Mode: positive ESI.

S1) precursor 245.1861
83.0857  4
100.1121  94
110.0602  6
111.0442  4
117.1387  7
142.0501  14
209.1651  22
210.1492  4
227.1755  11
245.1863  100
Likely formula C12H24N2O3 ([M+H]+, ion C12H25N2O3+). Estimated probability 0.95. RT 126 s.
Candidates for C12H24N2O3 [M+H]+, with the chance of each: 6-(6-aminohexylamino)-6-oxohexanoic acid, NCCCCCCNC(=O)CCCCC(=O)O (in silico), p=9%; N-(6-aminohexanoyl)-6-aminohexanoic acid, NCCCCCC(=O)NCCCCCC(=O)O, p=4%; not listed, p=87%
Peak formulas, by exact mass: 245.1863: precursor; 227.1755: C12H23N2O2+ loss of H2O; 210.1492: C12H20NO2+ loss of H2O + NH3; 209.1651: C12H21N2O+ loss of 2 H2O; 117.1387: C6H17N2+ loss of C6H8O3; 111.0442: C6H7O2+ loss of C6H18N2O; 110.0602: C6H8NO+ loss of C6H17NO2; 100.1121: C6H14N+ loss of C6H11NO3; 83.0857: C6H11+ loss of C6H14N2O3

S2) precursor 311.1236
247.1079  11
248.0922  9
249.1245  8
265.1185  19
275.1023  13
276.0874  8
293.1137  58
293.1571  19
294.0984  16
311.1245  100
Composition C14H19N2O6+; not identified further. Estimated probability 1.00. RT 99 s.
Peak formulas, by exact mass: 311.1245: precursor; 294.0984: C14H16NO6+ loss of NH3; 293.1137: C14H17N2O5+ loss of H2O; 276.0874: C14H14NO5+ loss of H2O + NH3; 275.1023: C14H15N2O4+ loss of 2 H2O; 265.1185: C13H17N2O4+ loss of CH2O2; 249.1245: C13H17N2O3+ loss of CH2O3; 248.0922: C13H14NO4+ loss of CH5NO2; 247.1079: C13H15N2O3+ loss of CH2O2 + H2O

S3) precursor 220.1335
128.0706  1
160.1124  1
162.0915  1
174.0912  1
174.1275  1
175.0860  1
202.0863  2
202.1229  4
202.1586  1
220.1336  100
Composition C13H18NO2+; not identified further. Estimated probability 0.99. RT 42 s.
Peak formulas, by exact mass: 220.1336: precursor; 202.1229: C13H16NO+ loss of H2O; 174.1275: C12H16N+ loss of CH2O2; 174.0912: C11H12NO+ loss of C2H6O; 162.0915: C10H12NO+ loss of C3H6O; 160.1124: C11H14N+ loss of C2H4O2; 128.0706: C6H10NO2+ loss of C7H8

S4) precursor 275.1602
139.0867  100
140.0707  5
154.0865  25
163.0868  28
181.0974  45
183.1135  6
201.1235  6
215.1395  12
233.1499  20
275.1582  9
Composition C12H23N2O5+; not identified further. Estimated probability 0.95. RT 115 s.
Peak formulas, by exact mass: 275.1582: precursor; 233.1499: C10H21N2O4+ loss of C2H2O; 215.1395: C10H19N2O3+ loss of C2H4O2; 201.1235: C9H17N2O3+ loss of C3H6O2; 183.1135: C9H15N2O2+ loss of C3H8O3; 181.0974: C9H13N2O2+ loss of C3H10O3; 163.0868: C9H11N2O+ loss of C3H12O4; 154.0865: C8H12NO2+ loss of C4H11NO3; 140.0707: C7H10NO2+ loss of C5H13NO3; 139.0867: C7H11N2O+ loss of C5H12O4

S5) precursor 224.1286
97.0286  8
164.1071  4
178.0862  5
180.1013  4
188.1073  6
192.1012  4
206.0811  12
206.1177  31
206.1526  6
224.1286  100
Composition C12H18NO3+; not identified further. Estimated probability 0.97. RT 40 s.
Peak formulas, by exact mass: 224.1286: precursor; 206.1177: C12H16NO2+ loss of H2O; 192.1012: C11H14NO2+ loss of CH4O; 188.1073: C12H14NO+ loss of 2 H2O; 180.1013: C10H14NO2+ loss of C2H4O; 178.0862: C10H12NO2+ loss of C2H6O; 164.1071: C10H14NO+ loss of C2H4O2; 97.0286: C5H5O2+ loss of C7H13NO

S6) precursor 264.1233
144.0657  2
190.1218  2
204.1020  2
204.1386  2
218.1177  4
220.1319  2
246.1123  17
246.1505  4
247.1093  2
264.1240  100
Composition C14H18NO4+; not identified further. Estimated probability 1.00. RT 44 s.
Peak formulas, by exact mass: 264.1240: precursor; 246.1123: C14H16NO3+ loss of H2O; 218.1177: C13H16NO2+ loss of CH2O2; 204.1020: C12H14NO2+ loss of C2H4O2; 144.0657: C6H10NO3+ loss of C8H8O

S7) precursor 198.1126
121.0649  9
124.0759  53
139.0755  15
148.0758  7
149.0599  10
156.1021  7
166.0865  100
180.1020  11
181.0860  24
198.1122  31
Composition C10H16NO3+; not identified further. Estimated probability 1.00. RT 120 s.
Peak formulas, by exact mass: 198.1122: precursor; 181.0860: C10H13O3+ loss of NH3; 180.1020: C10H14NO2+ loss of H2O; 166.0865: C9H12NO2+ loss of CH4O; 156.1021: C8H14NO2+ loss of C2H2O; 149.0599: C9H9O2+ loss of CH7NO; 148.0758: C9H10NO+ loss of CH6O2; 139.0755: C8H11O2+ loss of C2H5NO; 124.0759: C7H10NO+ loss of C3H6O2; 121.0649: C8H9O+ loss of C2H7NO2

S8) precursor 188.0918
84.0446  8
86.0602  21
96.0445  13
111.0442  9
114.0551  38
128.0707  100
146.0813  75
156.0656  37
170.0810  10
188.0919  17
Composition C8H14NO4+; not identified further. Class: Organooxygen compounds. Estimated probability 1.00. RT 71 s.
Peak formulas, by exact mass: 188.0919: precursor; 170.0810: C8H12NO3+ loss of H2O; 156.0656: C7H10NO3+ loss of CH4O; 146.0813: C6H12NO3+ loss of C2H2O; 128.0707: C6H10NO2+ loss of C2H4O2; 114.0551: C5H8NO2+ loss of C3H6O2; 111.0442: C6H7O2+ loss of C2H7NO2; 96.0445: C5H6NO+ loss of C3H8O3; 86.0602: C4H8NO+ loss of C4H6O3; 84.0446: C4H6NO+ loss of C4H8O3

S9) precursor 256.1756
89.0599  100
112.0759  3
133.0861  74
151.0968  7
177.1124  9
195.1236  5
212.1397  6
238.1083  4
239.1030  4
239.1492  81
pentaethylene glycol, OCCOCCOCCOCCOCCO; C10H22O6, [M+NH4]+. No standard was run. Class: Organooxygen compounds. Estimated probability 0.90. RT 69 s.
Candidates for C10H22O6 [M+NH4]+, with the chance of each: pentaethylene glycol, OCCOCCOCCOCCOCCO, p=90%; not listed, p=10%
Peak formulas, by exact mass: 239.1492: C10H23O6+ loss of NH3; 195.1236: C8H19O5+ loss of C2H7NO; 177.1124: C8H17O4+ loss of C2H9NO2; 151.0968: C6H15O4+ loss of C4H11NO2; 133.0861: C6H13O3+ loss of C4H13NO3; 89.0599: C4H9O2+ loss of C6H17NO4

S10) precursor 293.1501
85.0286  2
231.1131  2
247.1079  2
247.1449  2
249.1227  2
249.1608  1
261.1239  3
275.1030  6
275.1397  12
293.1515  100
Composition C15H21N2O4+; not identified further. Estimated probability 1.00. RT 46 s.
Peak formulas, by exact mass: 293.1515: precursor; 275.1397: C15H19N2O3+ loss of H2O; 261.1239: C14H17N2O3+ loss of CH4O; 249.1608: C14H21N2O2+ loss of CO2; 249.1227: C13H17N2O3+ loss of C2H4O; 247.1449: C14H19N2O2+ loss of CH2O2; 247.1079: C13H15N2O3+ loss of C2H6O; 231.1131: C13H15N2O2+ loss of C2H6O2; 85.0286: C4H5O2+

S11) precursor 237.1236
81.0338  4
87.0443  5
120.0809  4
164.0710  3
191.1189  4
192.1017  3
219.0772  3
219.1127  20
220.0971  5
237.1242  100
Composition C12H17N2O3+; not identified further. Estimated probability 0.99. RT 116 s.
Peak formulas, by exact mass: 237.1242: precursor; 220.0971: C12H14NO3+ loss of NH3; 219.1127: C12H15N2O2+ loss of H2O; 192.1017: C11H14NO2+ loss of CH3NO; 191.1189: C11H15N2O+ loss of CH2O2; 164.0710: C9H10NO2+ loss of C3H7NO; 120.0809: C8H10N+ loss of C4H7NO3; 87.0443: C4H7O2+ loss of C8H10N2O; 81.0338: C5H5O+ loss of C7H12N2O2

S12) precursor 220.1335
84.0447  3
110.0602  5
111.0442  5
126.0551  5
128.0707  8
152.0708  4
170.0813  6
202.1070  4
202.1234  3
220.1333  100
Composition C13H18NO2+; not identified further. Estimated probability 1.00. RT 68 s.
Peak formulas, by exact mass: 220.1333: precursor; 202.1234: C13H16NO+ loss of H2O; 152.0708: C8H10NO2+ loss of C5H8; 128.0707: C6H10NO2+ loss of C7H8; 126.0551: C6H8NO2+ loss of C7H10; 111.0442: C6H7O2+ loss of C7H11N; 110.0602: C6H8NO+ loss of C7H10O; 84.0447: C4H6NO+ loss of C9H12O

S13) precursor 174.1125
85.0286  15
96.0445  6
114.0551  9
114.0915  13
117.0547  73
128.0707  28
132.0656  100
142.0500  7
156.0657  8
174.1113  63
Likely formula C8H15NO3 ([M+H]+, ion C8H16NO3+). Estimated probability 0.89. RT 113 s.
Peak formulas, by exact mass: 174.1113: precursor; 132.0656: C5H10NO3+ loss of C3H6; 128.0707: C6H10NO2+ loss of C2H6O; 117.0547: C5H9O3+ loss of C3H7N; 114.0915: C6H12NO+ loss of C2H4O2; 114.0551: C5H8NO2+ loss of C3H8O; 96.0445: C5H6NO+ loss of C3H10O2; 85.0286: C4H5O2+ loss of C4H11NO

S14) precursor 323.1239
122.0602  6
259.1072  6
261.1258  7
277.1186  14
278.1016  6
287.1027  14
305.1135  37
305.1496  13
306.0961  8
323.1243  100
Composition C15H19N2O6+; not identified further. Estimated probability 0.99. RT 124 s.
Peak formulas, by exact mass: 323.1243: precursor; 305.1135: C15H17N2O5+ loss of H2O; 287.1027: C15H15N2O4+ loss of 2 H2O; 278.1016: C14H16NO5+ loss of CH3NO; 277.1186: C14H17N2O4+ loss of CH2O2; 259.1072: C14H15N2O3+ loss of CH2O2 + H2O; 122.0602: C7H8NO+

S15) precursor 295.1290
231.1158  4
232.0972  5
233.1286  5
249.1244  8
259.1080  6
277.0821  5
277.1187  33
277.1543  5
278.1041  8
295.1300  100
Composition C14H19N2O5+; not identified further. Estimated probability 1.00. RT 94 s.
Peak formulas, by exact mass: 295.1300: precursor; 277.1187: C14H17N2O4+ loss of H2O; 259.1080: C14H15N2O3+ loss of 2 H2O; 249.1244: C13H17N2O3+ loss of CH2O2; 233.1286: C13H17N2O2+ loss of CH2O3; 232.0972: C13H14NO3+ loss of CH5NO2

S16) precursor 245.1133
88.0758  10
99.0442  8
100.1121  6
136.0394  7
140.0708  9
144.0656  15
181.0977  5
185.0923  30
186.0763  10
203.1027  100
Composition C10H17N2O5+; not identified further. Class: Carboxylic acids and derivatives. Estimated probability 1.00. RT 87 s.
Peak formulas, by exact mass: 203.1027: C8H15N2O4+ loss of C2H2O; 186.0763: C8H12NO4+ loss of C2H5NO; 185.0923: C8H13N2O3+ loss of C2H4O2; 181.0977: C9H13N2O2+ loss of CH2O2 + H2O; 144.0656: C6H10NO3+ loss of C4H7NO2; 140.0708: C7H10NO2+ loss of C3H7NO3; 136.0394: C7H6NO2+ loss of C3H11NO3; 100.1121: C6H14N+ loss of C4H3NO5; 99.0442: C5H7O2+ loss of C5H10N2O3; 88.0758: C4H10NO+ loss of C6H7NO4

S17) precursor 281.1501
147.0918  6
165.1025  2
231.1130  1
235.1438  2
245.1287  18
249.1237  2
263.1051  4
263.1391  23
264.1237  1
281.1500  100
Composition C14H21N2O4+; not identified further. Estimated probability 0.99. RT 41 s.
Peak formulas, by exact mass: 281.1500: precursor; 264.1237: C14H18NO4+ loss of NH3; 263.1391: C14H19N2O3+ loss of H2O; 249.1237: C13H17N2O3+ loss of CH4O; 245.1287: C14H17N2O2+ loss of 2 H2O; 235.1438: C13H19N2O2+ loss of CH2O2; 231.1130: C13H15N2O2+ loss of CH6O2; 165.1025: C9H13N2O+ loss of C5H8O3; 147.0918: C9H11N2+ loss of C5H10O4

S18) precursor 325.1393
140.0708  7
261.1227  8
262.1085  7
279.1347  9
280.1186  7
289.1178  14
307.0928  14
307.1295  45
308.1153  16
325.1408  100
Composition C15H21N2O6+; not identified further. Estimated probability 0.99. RT 111 s.
Peak formulas, by exact mass: 325.1408: precursor; 307.1295: C15H19N2O5+ loss of H2O; 289.1178: C15H17N2O4+ loss of 2 H2O; 280.1186: C14H18NO5+ loss of CH3NO; 279.1347: C14H19N2O4+ loss of CH2O2; 262.1085: C14H16NO4+ loss of CH5NO2; 261.1227: C14H17N2O3+ loss of CH2O2 + H2O; 140.0708: C7H10NO2+ loss of C8H11NO4

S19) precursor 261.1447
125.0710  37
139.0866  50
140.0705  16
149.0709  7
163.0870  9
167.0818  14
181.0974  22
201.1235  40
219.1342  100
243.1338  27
Composition C11H21N2O5+; not identified further. Estimated probability 0.98. RT 75 s.
Peak formulas, by exact mass: 243.1338: C11H19N2O4+ loss of H2O; 219.1342: C9H19N2O4+ loss of C2H2O; 201.1235: C9H17N2O3+ loss of C2H4O2; 181.0974: C9H13N2O2+ loss of C2H8O3; 167.0818: C8H11N2O2+ loss of C3H10O3; 163.0870: C9H11N2O+ loss of C2H10O4; 149.0709: C8H9N2O+ loss of C3H12O4; 140.0705: C7H10NO2+ loss of C4H11NO3; 139.0866: C7H11N2O+ loss of C4H10O4; 125.0710: C6H9N2O+ loss of C5H12O4

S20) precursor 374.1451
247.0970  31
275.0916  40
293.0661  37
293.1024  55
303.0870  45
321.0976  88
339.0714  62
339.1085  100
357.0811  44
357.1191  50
Likely formula C16H20O9 ([M+NH4]+, ion C16H24NO9+). Estimated probability 0.97. RT 102 s.
Peak formulas, by exact mass: 357.1191: C16H21O9+ loss of NH3; 339.1085: C16H19O8+ loss of H2O + NH3; 321.0976: C16H17O7+ loss of 2 H2O + NH3; 303.0870: C16H15O6+ loss of H9NO3; 293.1024: C15H17O6+ loss of CH7NO3; 293.0661: C14H13O7+ loss of C2H11NO2; 275.0916: C15H15O5+ loss of CH9NO4; 247.0970: C14H15O4+ loss of C2H9NO5

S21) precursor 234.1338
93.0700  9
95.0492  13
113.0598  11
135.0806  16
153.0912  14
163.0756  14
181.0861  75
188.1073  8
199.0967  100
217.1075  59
Composition C10H20NO5+; not identified further. Estimated probability 1.00. RT 125 s.
Peak formulas, by exact mass: 217.1075: C10H17O5+ loss of NH3; 199.0967: C10H15O4+ loss of H2O + NH3; 181.0861: C10H13O3+ loss of 2 H2O + NH3; 163.0756: C10H11O2+ loss of H9NO3; 153.0912: C9H13O2+ loss of CH7NO3; 135.0806: C9H11O+ loss of CH9NO4; 113.0598: C6H9O2+ loss of C4H11NO3; 95.0492: C6H7O+ loss of C4H13NO4; 93.0700: C7H9+ loss of C3H11NO5

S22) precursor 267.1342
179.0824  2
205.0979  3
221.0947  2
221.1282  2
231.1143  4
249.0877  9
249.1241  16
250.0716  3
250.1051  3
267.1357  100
Composition C13H19N2O4+; not identified further. Estimated probability 0.97. RT 63 s.
Peak formulas, by exact mass: 267.1357: precursor; 249.1241: C13H17N2O3+ loss of H2O; 221.1282: C12H17N2O2+ loss of CH2O2; 205.0979: C11H13N2O2+ loss of C2H6O2; 179.0824: C9H11N2O2+ loss of C4H8O2

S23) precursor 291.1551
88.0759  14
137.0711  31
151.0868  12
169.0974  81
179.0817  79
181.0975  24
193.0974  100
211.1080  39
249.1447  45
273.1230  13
Likely formula C12H22N2O6 ([M+H]+, ion C12H23N2O6+). Estimated probability 0.95. RT 75 s.
Peak formulas, by exact mass: 249.1447: C10H21N2O5+ loss of C2H2O; 211.1080: C10H15N2O3+ loss of C2H8O3; 193.0974: C10H13N2O2+ loss of C2H10O4; 181.0975: C9H13N2O2+ loss of C3H10O4; 179.0817: C9H11N2O2+ loss of C3H12O4; 169.0974: C8H13N2O2+ loss of C4H10O4; 151.0868: C8H11N2O+ loss of C4H12O5; 137.0711: C7H9N2O+ loss of C5H14O5; 88.0759: C4H10NO+

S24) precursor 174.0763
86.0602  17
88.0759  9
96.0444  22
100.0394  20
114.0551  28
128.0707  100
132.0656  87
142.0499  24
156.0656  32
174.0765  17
Composition C7H12NO4+; not identified further. Estimated probability 1.00. RT 54 s.
Peak formulas, by exact mass: 174.0765: precursor; 156.0656: C7H10NO3+ loss of H2O; 142.0499: C6H8NO3+ loss of CH4O; 132.0656: C5H10NO3+ loss of C2H2O; 128.0707: C6H10NO2+ loss of CH2O2; 114.0551: C5H8NO2+ loss of C2H4O2; 100.0394: C4H6NO2+ loss of C3H6O2; 96.0444: C5H6NO+ loss of C2H6O3; 88.0759: C4H10NO+ loss of C3H2O3; 86.0602: C4H8NO+ loss of C3H4O3

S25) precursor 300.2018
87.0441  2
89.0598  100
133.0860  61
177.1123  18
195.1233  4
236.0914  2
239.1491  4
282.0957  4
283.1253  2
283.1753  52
Hexaethylene glycol, OCCOCCOCCOCCOCCOCCO; C12H26O7, [M+NH4]+. No standard was run. Class: Organooxygen compounds. Estimated probability 0.95. RT 86 s.
Candidates for C12H26O7 [M+NH4]+, with the chance of each: Hexaethylene glycol, OCCOCCOCCOCCOCCOCCO, p=95%; not listed, p=5%
Peak formulas, by exact mass: 283.1753: C12H27O7+ loss of NH3; 133.0860: C6H13O3+ loss of C6H17NO4; 89.0598: C4H9O2+

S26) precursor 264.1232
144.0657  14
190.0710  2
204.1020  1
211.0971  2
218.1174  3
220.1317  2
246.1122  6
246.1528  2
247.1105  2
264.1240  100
Composition C14H18NO4+; not identified further. Estimated probability 1.00. RT 73 s.
Peak formulas, by exact mass: 264.1240: precursor; 246.1122: C14H16NO3+ loss of H2O; 218.1174: C13H16NO2+ loss of CH2O2; 211.0971: C11H15O4+ loss of C3H3N; 204.1020: C12H14NO2+ loss of C2H4O2; 144.0657: C6H10NO3+ loss of C8H8O

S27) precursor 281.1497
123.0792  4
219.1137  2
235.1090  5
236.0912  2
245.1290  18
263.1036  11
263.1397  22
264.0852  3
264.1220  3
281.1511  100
Composition C14H21N2O4+; not identified further. Estimated probability 0.95. RT 114 s.
Peak formulas, by exact mass: 281.1511: precursor; 263.1397: C14H19N2O3+ loss of H2O; 245.1290: C14H17N2O2+ loss of 2 H2O; 236.0912: C12H14NO4+ loss of C2H7N; 219.1137: C12H15N2O2+ loss of C2H6O2

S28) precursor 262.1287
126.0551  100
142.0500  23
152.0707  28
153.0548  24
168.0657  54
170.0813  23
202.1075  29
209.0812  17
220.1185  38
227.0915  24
Composition C11H20NO6+; not identified further. Estimated probability 1.00. RT 107 s.
Peak formulas, by exact mass: 227.0915: C11H15O5+ loss of H2O + NH3; 220.1185: C9H18NO5+ loss of C2H2O; 209.0812: C11H13O4+ loss of 2 H2O + NH3; 202.1075: C9H16NO4+ loss of C2H4O2; 170.0813: C8H12NO3+ loss of C3H8O3; 168.0657: C8H10NO3+ loss of C3H10O3; 153.0548: C8H9O3+ loss of C3H11NO3; 152.0707: C8H10NO2+ loss of C3H10O4; 142.0500: C6H8NO3+ loss of C5H12O3; 126.0551: C6H8NO2+ loss of C5H12O4

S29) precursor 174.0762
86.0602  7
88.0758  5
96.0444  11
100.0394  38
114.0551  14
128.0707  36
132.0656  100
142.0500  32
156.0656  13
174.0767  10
Likely formula C7H11NO4 ([M+H]+, ion C7H12NO4+). Estimated probability 0.99. RT 80 s.
Peak formulas, by exact mass: 174.0767: precursor; 156.0656: C7H10NO3+ loss of H2O; 142.0500: C6H8NO3+ loss of CH4O; 132.0656: C5H10NO3+ loss of C2H2O; 128.0707: C6H10NO2+ loss of CH2O2; 114.0551: C5H8NO2+ loss of C2H4O2; 100.0394: C4H6NO2+ loss of C3H6O2; 96.0444: C5H6NO+ loss of C2H6O3; 88.0758: C4H10NO+ loss of C3H2O3; 86.0602: C4H8NO+ loss of C3H4O3

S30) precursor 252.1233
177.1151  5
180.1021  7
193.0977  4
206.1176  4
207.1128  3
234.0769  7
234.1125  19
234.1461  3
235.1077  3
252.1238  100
Composition C13H18NO4+; not identified further. Estimated probability 1.00. RT 63 s.
Peak formulas, by exact mass: 252.1238: precursor; 234.1125: C13H16NO3+ loss of H2O; 206.1176: C12H16NO2+ loss of CH2O2; 180.1021: C10H14NO2+ loss of C3H4O2; 177.1151: C11H15NO+•

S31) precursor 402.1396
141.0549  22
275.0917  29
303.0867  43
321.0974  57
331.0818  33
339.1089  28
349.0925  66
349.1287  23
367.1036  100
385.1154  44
Composition C17H24NO10+; not identified further. Estimated probability 1.00. RT 101 s.
Peak formulas, by exact mass: 367.1036: C17H19O9+ loss of H2O + NH3; 349.0925: C17H17O8+ loss of 2 H2O + NH3; 331.0818: C17H15O7+ loss of H9NO3; 321.0974: C16H17O7+ loss of CH7NO3; 303.0867: C16H15O6+ loss of CH9NO4; 275.0917: C15H15O5+ loss of C2H9NO5; 141.0549: C7H9O3+

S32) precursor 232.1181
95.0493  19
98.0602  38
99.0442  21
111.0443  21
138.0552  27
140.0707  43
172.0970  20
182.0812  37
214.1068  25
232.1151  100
Composition C10H18NO5+; not identified further. Estimated probability 1.00. RT 89 s.
Peak formulas, by exact mass: 214.1068: C10H16NO4+ loss of H2O; 182.0812: C9H12NO3+ loss of CH6O2; 172.0970: C8H14NO3+ loss of C2H4O2; 140.0707: C7H10NO2+ loss of C3H8O3; 138.0552: C7H8NO2+ loss of C3H10O3; 111.0443: C6H7O2+ loss of C4H11NO3; 99.0442: C5H7O2+ loss of C5H11NO3; 98.0602: C5H8NO+ loss of C5H10O4; 95.0493: C6H7O+ loss of C4H11NO4

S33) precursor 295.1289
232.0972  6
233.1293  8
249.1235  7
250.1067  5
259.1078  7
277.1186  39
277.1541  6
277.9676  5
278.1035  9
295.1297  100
Composition C14H19N2O5+; not identified further. Estimated probability 1.00. RT 120 s.
Peak formulas, by exact mass: 295.1297: precursor; 278.1035: C14H16NO5+ loss of NH3; 277.1186: C14H17N2O4+ loss of H2O; 259.1078: C14H15N2O3+ loss of 2 H2O; 250.1067: C13H16NO4+ loss of CH3NO; 249.1235: C13H17N2O3+ loss of CH2O2; 233.1293: C13H17N2O2+ loss of CH2O3; 232.0972: C13H14NO3+ loss of CH5NO2

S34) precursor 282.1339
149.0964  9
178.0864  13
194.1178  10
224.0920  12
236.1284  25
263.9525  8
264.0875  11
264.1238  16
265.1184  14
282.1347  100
Likely formula C14H19NO5 ([M+H]+, ion C14H20NO5+). Estimated probability 0.94. RT 124 s.
Peak formulas, by exact mass: 282.1347: precursor; 264.1238: C14H18NO4+ loss of H2O; 236.1284: C13H18NO3+ loss of CH2O2; 224.0920: C11H14NO4+ loss of C3H6O; 194.1178: C11H16NO2+ loss of C3H4O3; 178.0864: C10H12NO2+ loss of C4H8O3; 149.0964: C10H13O+ loss of C4H7NO4

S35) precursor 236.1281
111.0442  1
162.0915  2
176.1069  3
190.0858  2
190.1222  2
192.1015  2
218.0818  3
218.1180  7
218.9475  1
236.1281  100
Composition C13H18NO3+; not identified further. Estimated probability 1.00. RT 70 s.
Candidates for C13H17NO3 [M+H]+, with the chance of each: Virosine B, O=C1C=C2CC3C(O)CC2(O1)C1CCCCN31, p=16%; O=C1C=C2CC(O)C3CC2(O1)C1CCCCN31, p=4%; O=C1C=C2C(O)CC3CC2(O1)C1CCCCN31, p=3%; not listed, p=77%
Peak formulas, by exact mass: 236.1281: precursor; 218.1180: C13H16NO2+ loss of H2O; 192.1015: C11H14NO2+ loss of C2H4O; 190.1222: C12H16NO+ loss of CH2O2; 190.0858: C11H12NO2+ loss of C2H6O; 176.1069: C11H14NO+ loss of C2H4O2; 162.0915: C10H12NO+ loss of C3H6O2; 111.0442: C6H7O2+ loss of C7H11NO

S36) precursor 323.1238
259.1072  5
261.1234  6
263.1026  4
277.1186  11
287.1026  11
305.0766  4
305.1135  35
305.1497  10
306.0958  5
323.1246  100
Composition C15H19N2O6+; not identified further. Estimated probability 0.99. RT 85 s.
Peak formulas, by exact mass: 323.1246: precursor; 305.1135: C15H17N2O5+ loss of H2O; 287.1026: C15H15N2O4+ loss of 2 H2O; 277.1186: C14H17N2O4+ loss of CH2O2; 263.1026: C13H15N2O4+ loss of C2H4O2; 261.1234: C14H17N2O3+ loss of CH2O3; 259.1072: C14H15N2O3+ loss of CH2O2 + H2O

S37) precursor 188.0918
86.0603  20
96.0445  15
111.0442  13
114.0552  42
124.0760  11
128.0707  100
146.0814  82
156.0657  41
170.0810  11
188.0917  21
Composition C8H14NO4+; not identified further. Class: Organooxygen compounds. Estimated probability 1.00. RT 102 s.
Peak formulas, by exact mass: 188.0917: precursor; 170.0810: C8H12NO3+ loss of H2O; 156.0657: C7H10NO3+ loss of CH4O; 146.0814: C6H12NO3+ loss of C2H2O; 128.0707: C6H10NO2+ loss of C2H4O2; 124.0760: C7H10NO+ loss of CH2O2 + H2O; 114.0552: C5H8NO2+ loss of C3H6O2; 111.0442: C6H7O2+ loss of C2H7NO2; 96.0445: C5H6NO+ loss of C3H8O3; 86.0603: C4H8NO+ loss of C4H6O3

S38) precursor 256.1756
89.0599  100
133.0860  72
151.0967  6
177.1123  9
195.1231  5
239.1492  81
pentaethylene glycol, OCCOCCOCCOCCOCCO; C10H22O6, [M+NH4]+. No standard was run. Class: Organooxygen compounds. Estimated probability 0.91. RT 120 s.
Candidates for C10H22O6 [M+NH4]+, with the chance of each: pentaethylene glycol, OCCOCCOCCOCCOCCO, p=91%; not listed, p=9%
Peak formulas, by exact mass: 239.1492: C10H23O6+ loss of NH3; 195.1231: C8H19O5+ loss of C2H7NO; 177.1123: C8H17O4+ loss of C2H9NO2; 151.0967: C6H15O4+ loss of C4H11NO2; 133.0860: C6H13O3+ loss of C4H13NO3; 89.0599: C4H9O2+ loss of C6H17NO4

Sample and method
Source given for the study: environmental samples
Acquired on: Q Exactive
Study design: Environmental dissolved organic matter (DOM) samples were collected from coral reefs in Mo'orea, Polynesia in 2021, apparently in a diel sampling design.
Material: reef water dissolved organic matter
Setting: coral reef
Study: Moorea2021 Diel PearlJam Recharge
